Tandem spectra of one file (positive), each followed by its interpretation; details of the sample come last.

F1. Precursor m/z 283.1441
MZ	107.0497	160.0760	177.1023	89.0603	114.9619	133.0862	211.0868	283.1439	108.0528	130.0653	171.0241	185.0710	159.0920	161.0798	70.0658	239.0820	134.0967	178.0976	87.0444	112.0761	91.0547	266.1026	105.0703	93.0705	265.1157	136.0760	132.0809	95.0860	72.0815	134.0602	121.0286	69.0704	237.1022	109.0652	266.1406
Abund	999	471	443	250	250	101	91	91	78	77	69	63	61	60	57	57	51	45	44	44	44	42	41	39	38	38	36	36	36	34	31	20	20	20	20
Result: Likely formula C17H18N2O2 ([M+H]+, ion C17H19N2O2+). (p = 0.96). Retention time: 7.9 min.
Peak assignments: m/z 70.0658 C4H8N+; m/z 87.0444 C4H7O2+; m/z 91.0547 C7H7+; m/z 105.0703 C8H9+; m/z 107.0497 C7H7O+; m/z 112.0761 C6H10NO+; m/z 130.0653 C9H8N+; m/z 134.0967 C9H12N+; m/z 159.0920 C10H11N2+; m/z 160.0760 C10H10NO+; m/z 177.1023 C10H13N2O+; m/z 185.0710 C11H9N2O+ (C6H10O lost); m/z 211.0868 C13H11N2O+ (C4H8O lost); m/z 239.0820 C14H11N2O2+ (C3H8 lost); m/z 283.1439 C17H19N2O2+ precursor
Structure candidates for C17H18N2O2 [M+H]+, most likely first: Oc1ccc(CNCCc2c[nH]c3ccc(O)cc23)cc1 (in silico), p=0.14; not listed, p=0.86

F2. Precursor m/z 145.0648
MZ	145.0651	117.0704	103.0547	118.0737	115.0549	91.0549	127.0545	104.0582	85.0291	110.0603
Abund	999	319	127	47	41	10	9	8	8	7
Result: The ion is C10H9O+. (p = 0.99). Retention time: 7.9 min.
Peak assignments: m/z 103.0547 C8H7+ (C2H2O lost); m/z 115.0549 C9H7+ (CH2O lost); m/z 117.0704 C9H9+ (CO lost); m/z 145.0651 C10H9O+ precursor

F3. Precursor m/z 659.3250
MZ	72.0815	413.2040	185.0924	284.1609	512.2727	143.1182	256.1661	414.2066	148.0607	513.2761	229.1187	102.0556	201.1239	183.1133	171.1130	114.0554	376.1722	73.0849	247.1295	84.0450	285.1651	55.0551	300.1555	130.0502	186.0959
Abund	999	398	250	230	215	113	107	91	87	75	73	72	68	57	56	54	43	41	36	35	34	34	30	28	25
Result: Likely formula C28H46N6O12 ([M+H]+, ion C28H47N6O12+). Class: Carboxylic acids and derivatives. (p = 0.99). Retention time: 7.9 min.
Peak assignments: m/z 72.0815 C4H10N+; m/z 102.0556 C4H8NO2+; m/z 114.0554 C5H8NO2+; m/z 143.1182 C7H15N2O+; m/z 148.0607 C5H10NO4+; m/z 171.1130 C8H15N2O2+; m/z 183.1133 C9H15N2O2+; m/z 185.0924 C8H13N2O3+; m/z 201.1239 C9H17N2O3+; m/z 229.1187 C10H17N2O4+; m/z 256.1661 C12H22N3O3+; m/z 284.1609 C13H22N3O4+; m/z 376.1722 C15H26N3O8+
Structure candidates for C28H46N6O12 [M+H]+, most likely first: CC(=O)NC(C)C(=O)NC(C)C(=O)NC(C(=O)NC(CCC(=O)O)C(=O)NC(C(=O)NC(CCC(=O)O)C(=O)O)C(C)C)C(C)C (in silico), p=0.12; not listed, p=0.88

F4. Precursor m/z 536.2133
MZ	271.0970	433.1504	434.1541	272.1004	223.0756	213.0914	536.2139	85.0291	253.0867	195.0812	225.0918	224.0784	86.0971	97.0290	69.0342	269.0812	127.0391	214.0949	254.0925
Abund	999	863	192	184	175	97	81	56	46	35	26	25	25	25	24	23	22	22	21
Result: Not annotated. Retention time: 7.9 min.

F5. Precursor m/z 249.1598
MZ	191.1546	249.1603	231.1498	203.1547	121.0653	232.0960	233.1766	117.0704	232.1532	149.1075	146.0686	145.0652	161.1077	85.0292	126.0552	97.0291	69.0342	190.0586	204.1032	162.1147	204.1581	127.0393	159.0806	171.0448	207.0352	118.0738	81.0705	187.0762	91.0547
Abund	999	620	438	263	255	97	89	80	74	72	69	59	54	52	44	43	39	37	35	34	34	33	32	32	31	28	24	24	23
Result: The ion is C14H21N2O2+. (p = 0.94). Retention time: 7.9 min.
Peak assignments: m/z 85.0292 C4H5O2+; m/z 97.0291 C5H5O2+; m/z 117.0704 C9H9+; m/z 121.0653 C8H9O+; m/z 126.0552 C6H8NO2+; m/z 145.0652 C10H9O+; m/z 149.1075 C9H13N2+; m/z 161.1077 C10H13N2+ (C4H8O2 lost); m/z 191.1546 C12H19N2+ (C2H2O2 lost); m/z 203.1547 C13H19N2+ (CH2O2 lost); m/z 231.1498 C14H19N2O+ (H2O lost); m/z 249.1603 C14H21N2O2+ precursor

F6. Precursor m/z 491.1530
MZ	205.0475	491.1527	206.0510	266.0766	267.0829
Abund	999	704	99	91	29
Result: Likely formula C22H28O11 ([M+Na]+, ion C22H28NaO11+). (p = 0.95). Retention time: 7.9 min.
Peak assignments: m/z 205.0475 C9H10NaO4+; m/z 491.1527 C22H28NaO11+ precursor
Structure candidates for C22H28O11 [M+Na]+, most likely first: COc1cc(C(=O)C(CO)Oc2c(OC)cc(C(O)C(O)CO)cc2OC)cc(OC)c1O (in silico), p=0.19; not listed, p=0.81

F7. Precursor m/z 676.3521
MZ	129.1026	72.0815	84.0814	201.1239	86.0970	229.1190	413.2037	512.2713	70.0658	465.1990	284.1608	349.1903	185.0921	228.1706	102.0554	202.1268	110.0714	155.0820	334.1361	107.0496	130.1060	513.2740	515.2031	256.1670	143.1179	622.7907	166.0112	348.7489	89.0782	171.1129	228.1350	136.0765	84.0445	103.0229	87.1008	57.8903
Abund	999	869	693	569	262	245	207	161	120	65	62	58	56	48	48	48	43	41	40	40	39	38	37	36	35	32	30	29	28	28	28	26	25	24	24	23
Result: The ion is C28H50N7O12+. This ion alone may not settle the call. (p = 0.92). Retention time: 7.9 min.
Peak assignments: m/z 70.0658 C4H8N+; m/z 72.0815 C4H10N+; m/z 84.0814 C5H10N+; m/z 86.0970 C5H12N+; m/z 102.0554 C4H8NO2+; m/z 110.0714 C5H8N3+; m/z 129.1026 C6H13N2O+; m/z 155.0820 C7H11N2O2+; m/z 185.0921 C8H13N2O3+; m/z 201.1239 C9H17N2O3+; m/z 229.1190 C10H17N2O4+; m/z 465.1990 C20H33O12+; m/z 512.2713 C22H42NO12+

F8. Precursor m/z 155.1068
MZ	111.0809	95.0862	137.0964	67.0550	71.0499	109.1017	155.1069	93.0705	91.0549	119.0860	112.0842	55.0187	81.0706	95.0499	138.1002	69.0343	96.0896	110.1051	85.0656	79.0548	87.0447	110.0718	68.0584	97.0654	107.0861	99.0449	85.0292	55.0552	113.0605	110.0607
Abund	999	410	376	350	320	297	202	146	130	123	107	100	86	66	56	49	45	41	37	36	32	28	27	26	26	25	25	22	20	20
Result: The ion is C9H15O2+. (p = 1.00). Retention time: 8.0 min.
Peak assignments: m/z 55.0187 C3H3O+; m/z 67.0550 C5H7+ (C4H8O2 lost); m/z 69.0343 C4H5O+ (C5H10O lost); m/z 71.0499 C4H7O+ (C5H8O lost); m/z 81.0706 C6H9+ (C3H6O2 lost); m/z 91.0549 C7H7+ (C2H8O2 lost); m/z 93.0705 C7H9+ (C2H6O2 lost); m/z 95.0499 C6H7O+ (C3H8O lost); m/z 95.0862 C7H11+ (C2H4O2 lost); m/z 109.1017 C8H13+ (CH2O2 lost); m/z 111.0809 C7H11O+ (C2H4O lost); m/z 119.0860 C9H11+ (2 H2O lost); m/z 137.0964 C9H13O+ (H2O lost); m/z 155.1069 C9H15O2+ precursor

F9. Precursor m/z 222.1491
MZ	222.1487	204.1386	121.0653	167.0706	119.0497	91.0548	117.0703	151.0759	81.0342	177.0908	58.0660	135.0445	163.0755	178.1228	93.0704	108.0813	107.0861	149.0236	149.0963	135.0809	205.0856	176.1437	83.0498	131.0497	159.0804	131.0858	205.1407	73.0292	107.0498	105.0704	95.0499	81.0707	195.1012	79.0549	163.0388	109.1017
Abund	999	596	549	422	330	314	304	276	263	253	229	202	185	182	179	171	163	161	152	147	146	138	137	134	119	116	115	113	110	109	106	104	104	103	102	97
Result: The ion is C13H20NO2+. (p = 0.99). Retention time: 8.0 min.
Peak assignments: m/z 58.0660 C3H8N+; m/z 73.0292 C3H5O2+; m/z 79.0549 C6H7+; m/z 81.0342 C5H5O+; m/z 81.0707 C6H9+; m/z 83.0498 C5H7O+; m/z 91.0548 C7H7+; m/z 93.0704 C7H9+; m/z 95.0499 C6H7O+; m/z 105.0704 C8H9+; m/z 107.0498 C7H7O+; m/z 107.0861 C8H11+; m/z 108.0813 C7H10N+; m/z 109.1017 C8H13+; m/z 117.0703 C9H9+; m/z 119.0497 C8H7O+; m/z 121.0653 C8H9O+; m/z 131.0858 C10H11+ (C3H9NO2 lost); m/z 135.0445 C8H7O2+ (C5H13N lost); m/z 135.0809 C9H11O+ (C4H9NO lost); m/z 149.0963 C10H13O+ (C3H7NO lost); m/z 151.0759 C9H11O2+ (C4H9N lost); m/z 159.0804 C11H11O+ (C2H9NO lost); m/z 163.0755 C10H11O2+ (C3H9N lost); m/z 176.1437 C12H18N+ (CH2O2 lost); m/z 177.0908 C11H13O2+ (C2H7N lost); m/z 178.1228 C11H16NO+ (C2H4O lost); m/z 204.1386 C13H18NO+ (H2O lost); m/z 222.1487 C13H20NO2+ precursor

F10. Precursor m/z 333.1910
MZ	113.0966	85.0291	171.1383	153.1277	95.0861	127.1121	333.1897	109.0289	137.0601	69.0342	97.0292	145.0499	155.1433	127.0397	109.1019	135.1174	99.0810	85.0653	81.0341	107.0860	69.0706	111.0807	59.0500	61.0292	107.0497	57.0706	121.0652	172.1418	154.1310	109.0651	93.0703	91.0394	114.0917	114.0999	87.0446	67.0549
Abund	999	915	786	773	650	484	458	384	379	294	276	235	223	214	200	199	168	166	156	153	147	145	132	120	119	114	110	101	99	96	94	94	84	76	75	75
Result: The ion is C16H29O7+. (p = 1.00). Retention time: 8.0 min.
Peak assignments: m/z 57.0706 C4H9+; m/z 59.0500 C3H7O+; m/z 61.0292 C2H5O2+; m/z 67.0549 C5H7+; m/z 69.0342 C4H5O+; m/z 69.0706 C5H9+; m/z 81.0341 C5H5O+; m/z 85.0291 C4H5O2+; m/z 85.0653 C5H9O+; m/z 87.0446 C4H7O2+; m/z 91.0394 C3H7O3+; m/z 93.0703 C7H9+; m/z 95.0861 C7H11+; m/z 97.0292 C5H5O2+; m/z 99.0810 C6H11O+; m/z 107.0497 C7H7O+; m/z 107.0860 C8H11+; m/z 109.0289 C6H5O2+; m/z 109.0651 C7H9O+; m/z 109.1019 C8H13+; m/z 111.0807 C7H11O+; m/z 113.0966 C7H13O+; m/z 121.0652 C8H9O+; m/z 127.0397 C6H7O3+; m/z 127.1121 C8H15O+; m/z 135.1174 C10H15+; m/z 137.0601 C8H9O2+; m/z 145.0499 C6H9O4+; m/z 153.1277 C10H17O+; m/z 155.1433 C10H19O+; m/z 171.1383 C10H19O2+; m/z 333.1897 C16H29O7+ precursor

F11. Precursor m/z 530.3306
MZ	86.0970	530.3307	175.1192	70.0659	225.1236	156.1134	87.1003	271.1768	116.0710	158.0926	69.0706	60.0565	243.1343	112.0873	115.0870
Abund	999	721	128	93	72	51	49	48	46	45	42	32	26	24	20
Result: The ion is C23H44N7O7+. (p = 0.97). Retention time: 8.0 min.
Peak assignments: m/z 69.0706 C5H9+; m/z 70.0659 C4H8N+; m/z 86.0970 C5H12N+; m/z 116.0710 C5H10NO2+; m/z 156.1134 C7H14N3O+; m/z 158.0926 C6H12N3O2+; m/z 175.1192 C6H15N4O2+; m/z 225.1236 C11H17N2O3+; m/z 271.1768 C12H23N4O3+; m/z 530.3307 C23H44N7O7+ precursor

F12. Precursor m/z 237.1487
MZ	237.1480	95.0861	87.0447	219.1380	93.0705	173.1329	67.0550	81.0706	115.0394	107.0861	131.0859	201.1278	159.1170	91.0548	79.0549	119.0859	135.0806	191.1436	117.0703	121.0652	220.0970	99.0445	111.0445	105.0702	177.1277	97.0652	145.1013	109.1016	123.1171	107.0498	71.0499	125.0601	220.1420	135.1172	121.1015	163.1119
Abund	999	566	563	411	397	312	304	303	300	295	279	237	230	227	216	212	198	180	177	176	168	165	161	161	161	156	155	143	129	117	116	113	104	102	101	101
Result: Unknown. Retention time: 8.0 min.

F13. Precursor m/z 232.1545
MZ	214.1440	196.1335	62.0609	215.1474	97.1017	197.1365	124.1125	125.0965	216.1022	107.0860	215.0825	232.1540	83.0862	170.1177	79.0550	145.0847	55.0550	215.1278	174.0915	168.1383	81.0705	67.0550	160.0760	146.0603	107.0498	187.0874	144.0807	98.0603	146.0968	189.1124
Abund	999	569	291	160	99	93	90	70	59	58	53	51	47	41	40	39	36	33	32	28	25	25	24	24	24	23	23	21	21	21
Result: The ion is C11H22NO4+. (p = 1.00). Retention time: 8.1 min.
Peak assignments: m/z 62.0609 C2H8NO+; m/z 83.0862 C6H11+; m/z 97.1017 C7H13+; m/z 107.0860 C8H11+; m/z 124.1125 C8H14N+; m/z 125.0965 C8H13O+; m/z 170.1177 C9H16NO2+ (C2H6O2 lost); m/z 196.1335 C11H18NO2+ (2 H2O lost); m/z 214.1440 C11H20NO3+ (H2O lost); m/z 232.1540 C11H22NO4+ precursor

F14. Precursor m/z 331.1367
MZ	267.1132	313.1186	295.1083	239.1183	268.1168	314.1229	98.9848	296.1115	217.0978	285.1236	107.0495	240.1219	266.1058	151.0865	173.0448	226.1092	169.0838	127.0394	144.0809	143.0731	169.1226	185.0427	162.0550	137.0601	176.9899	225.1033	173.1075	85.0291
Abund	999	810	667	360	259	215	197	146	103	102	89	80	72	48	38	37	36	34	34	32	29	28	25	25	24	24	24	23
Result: Unassigned. Retention time: 8.1 min.

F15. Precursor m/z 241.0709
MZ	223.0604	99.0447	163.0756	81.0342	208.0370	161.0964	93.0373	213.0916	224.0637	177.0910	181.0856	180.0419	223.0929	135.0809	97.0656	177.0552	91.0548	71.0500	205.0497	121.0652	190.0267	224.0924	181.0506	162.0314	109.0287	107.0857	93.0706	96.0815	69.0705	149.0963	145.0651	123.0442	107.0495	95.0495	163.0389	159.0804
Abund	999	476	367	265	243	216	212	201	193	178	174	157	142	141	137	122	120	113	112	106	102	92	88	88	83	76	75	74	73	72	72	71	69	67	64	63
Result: Likely formula C11H12O6 ([M+H]+, ion C11H13O6+). (p = 0.96). Retention time: 8.1 min.
Peak assignments: m/z 69.0705 C5H9+; m/z 71.0500 C4H7O+; m/z 81.0342 C5H5O+; m/z 91.0548 C7H7+; m/z 93.0706 C7H9+; m/z 95.0495 C6H7O+; m/z 97.0656 C6H9O+; m/z 99.0447 C5H7O2+; m/z 107.0495 C7H7O+; m/z 107.0857 C8H11+; m/z 109.0287 C6H5O2+; m/z 121.0652 C8H9O+; m/z 123.0442 C7H7O2+; m/z 135.0809 C9H11O+; m/z 145.0651 C10H9O+ (CH4O5 lost); m/z 163.0389 C9H7O3+ (C2H6O3 lost); m/z 163.0756 C10H11O2+ (CH2O4 lost); m/z 177.0552 C10H9O3+ (CH2O2 + H2O lost); m/z 180.0419 C9H8O4+•; m/z 181.0506 C9H9O4+ (C2H4O2 lost); m/z 190.0267 C10H6O4+•; m/z 205.0497 C11H9O4+ (2 H2O lost); m/z 208.0370 C10H8O5+•; m/z 223.0604 C11H11O5+ (H2O lost)

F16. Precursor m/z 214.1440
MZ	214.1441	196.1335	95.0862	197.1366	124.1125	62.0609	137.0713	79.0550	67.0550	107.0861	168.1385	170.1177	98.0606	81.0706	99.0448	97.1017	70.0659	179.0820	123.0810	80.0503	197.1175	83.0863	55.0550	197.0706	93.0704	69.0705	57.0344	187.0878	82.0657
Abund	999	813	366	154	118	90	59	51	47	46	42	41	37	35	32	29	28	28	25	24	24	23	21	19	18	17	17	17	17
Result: The ion is C11H20NO3+. (p = 0.97). Retention time: 8.1 min.
Peak assignments: m/z 62.0609 C2H8NO+; m/z 67.0550 C5H7+; m/z 79.0550 C6H7+; m/z 81.0706 C6H9+; m/z 95.0862 C7H11+; m/z 98.0606 C5H8NO+; m/z 107.0861 C8H11+; m/z 124.1125 C8H14N+ (C3H6O3 lost); m/z 168.1385 C10H18NO+ (CH2O2 lost); m/z 170.1177 C9H16NO2+ (C2H4O lost); m/z 196.1335 C11H18NO2+ (H2O lost); m/z 214.1441 C11H20NO3+ precursor

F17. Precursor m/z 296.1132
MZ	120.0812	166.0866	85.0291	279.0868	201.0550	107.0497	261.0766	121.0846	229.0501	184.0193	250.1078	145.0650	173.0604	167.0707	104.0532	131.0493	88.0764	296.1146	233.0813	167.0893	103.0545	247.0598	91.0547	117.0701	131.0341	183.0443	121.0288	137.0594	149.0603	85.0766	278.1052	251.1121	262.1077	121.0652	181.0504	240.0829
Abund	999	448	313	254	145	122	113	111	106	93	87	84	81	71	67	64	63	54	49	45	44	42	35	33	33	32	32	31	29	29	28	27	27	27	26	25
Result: The ion is C14H18NO6+. Class: Carboxylic acids and derivatives. (p = 1.00). Retention time: 8.1 min.
Peak assignments: m/z 85.0291 C4H5O2+; m/z 88.0764 C4H10NO+; m/z 103.0545 C8H7+; m/z 107.0497 C7H7O+; m/z 120.0812 C8H10N+; m/z 131.0493 C9H7O+; m/z 145.0650 C10H9O+; m/z 166.0866 C9H12NO2+; m/z 167.0707 C9H11O3+; m/z 173.0604 C11H9O2+; m/z 201.0550 C12H9O3+ (C2H9NO3 lost); m/z 229.0501 C13H9O4+ (CH9NO2 lost); m/z 233.0813 C13H13O4+ (CH5NO2 lost); m/z 250.1078 C13H16NO4+ (CH2O2 lost); m/z 261.0766 C14H13O5+ (H2O + NH3 lost); m/z 279.0868 C14H15O6+ (NH3 lost); m/z 296.1146 C14H18NO6+ precursor

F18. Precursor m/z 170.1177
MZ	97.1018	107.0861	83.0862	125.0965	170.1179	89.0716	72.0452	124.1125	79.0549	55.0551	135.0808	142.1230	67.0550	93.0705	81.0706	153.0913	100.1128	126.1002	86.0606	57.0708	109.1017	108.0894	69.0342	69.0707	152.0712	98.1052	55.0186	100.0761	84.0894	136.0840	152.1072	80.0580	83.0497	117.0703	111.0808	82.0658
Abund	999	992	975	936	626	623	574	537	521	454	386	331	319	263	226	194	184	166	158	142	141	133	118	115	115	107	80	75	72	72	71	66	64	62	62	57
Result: The ion is C9H16NO2+. (p = 1.00). Retention time: 8.1 min.
Peak assignments: m/z 55.0186 C3H3O+; m/z 55.0551 C4H7+; m/z 57.0708 C4H9+; m/z 67.0550 C5H7+; m/z 69.0342 C4H5O+; m/z 69.0707 C5H9+; m/z 72.0452 C3H6NO+ (C6H10O lost); m/z 79.0549 C6H7+ (C3H9NO2 lost); m/z 81.0706 C6H9+ (C3H7NO2 lost); m/z 82.0658 C5H8N+ (C4H8O2 lost); m/z 83.0497 C5H7O+ (C4H9NO lost); m/z 83.0862 C6H11+ (C3H5NO2 lost); m/z 86.0606 C4H8NO+ (C5H8O lost); m/z 93.0705 C7H9+ (C2H7NO2 lost); m/z 97.1018 C7H13+ (C2H3NO2 lost); m/z 100.0761 C5H10NO+ (C4H6O lost); m/z 100.1128 C6H14N+ (C3H2O2 lost); m/z 107.0861 C8H11+ (CH5NO2 lost); m/z 109.1017 C8H13+ (CH3NO2 lost); m/z 111.0808 C7H11O+ (C2H5NO lost); m/z 117.0703 C9H9+ (2 H2O + NH3 lost); m/z 124.1125 C8H14N+ (CH2O2 lost); m/z 125.0965 C8H13O+ (CH3NO lost); m/z 135.0808 C9H11O+ (H2O + NH3 lost); m/z 142.1230 C8H16NO+ (CO lost); m/z 152.1072 C9H14NO+ (H2O lost); m/z 153.0913 C9H13O2+ (NH3 lost); m/z 170.1179 C9H16NO2+ precursor

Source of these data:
Sample origin: Cyrtopodium glutiniferum
MS platform: Q Exactive Plus
Preparation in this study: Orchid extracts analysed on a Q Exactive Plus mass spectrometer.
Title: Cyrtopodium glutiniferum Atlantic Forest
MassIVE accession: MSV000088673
